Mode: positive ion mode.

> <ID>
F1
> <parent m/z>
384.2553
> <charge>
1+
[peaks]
135.0432 / 100 C8H7O2+
191.1052 / 34 C12H15O2+ loss of C12H19NO
131.0489 / 30 C9H7O+
161.0587 / 16 C10H9O2+
151.0742 / 15 C9H11O2+
368.2660 / 14
384.2573 / 13
175.0726 / 10
205.1247 / 10
123.0443 / 9 C7H7O2+
Interpretation: The ion is C24H34NO3+. Class: Benzodioxoles. Eluted at 603 s.

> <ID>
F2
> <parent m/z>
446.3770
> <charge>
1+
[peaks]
165.0905 / 100 C10H13O2+
428.3634 / 33 C27H46N3O+ loss of H2O
164.0832 / 28 C10H12O2+•
205.1217 / 14 C13H17O2+
429.3643 / 13
166.0931 / 7
191.1054 / 6 C12H15O2+
177.0915 / 5 C11H13O2+
203.1071 / 5 C13H15O2+
149.0937 / 4
Interpretation: Best formula C27H47N3O2 as [M+H]+; not identified further. Eluted at 792 s.

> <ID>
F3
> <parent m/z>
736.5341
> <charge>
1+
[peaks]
736.5311 / 100 C42H75NO7P+ (precursor)
611.4512 / 12
184.0744 / 12 C12H10NO+
610.4447 / 9
718.5510 / 7
592.4457 / 6 C35H63NO4P+ loss of C7H12O3
306.2873 / 6
359.2495 / 6
609.4515 / 5
105.0683 / 5
Interpretation: Level 3: PC O-34:6 | C42H74NO7P | [M+H]+. Eluted at 802 s.

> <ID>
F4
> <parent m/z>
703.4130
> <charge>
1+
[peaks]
671.3824 / 100 C45H49F2N2O+ loss of CH4O
672.3857 / 47
703.4142 / 29
701.4344 / 20
685.4015 / 17
483.2246 / 13
673.3900 / 11
645.3671 / 9 C43H47F2N2O+ loss of C3H6O
646.3683 / 7
686.4102 / 6
Interpretation: Formula C46H52F2N2O2 ([M+H]+), rings plus double bonds: 21. No structure assigned. Eluted at 973 s.

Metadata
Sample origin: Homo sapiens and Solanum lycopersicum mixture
Instrument: maXis
Preparation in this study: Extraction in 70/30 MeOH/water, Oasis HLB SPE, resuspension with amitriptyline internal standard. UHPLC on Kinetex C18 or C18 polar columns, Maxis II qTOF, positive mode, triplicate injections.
Sample metadata: extract: 70/30 methanol/water, SPE Oasis HLB; material: mixture of human serum (NIST SRM 1950), human fecal extracts and tomato seedling extract; serum percent: 75
Dataset: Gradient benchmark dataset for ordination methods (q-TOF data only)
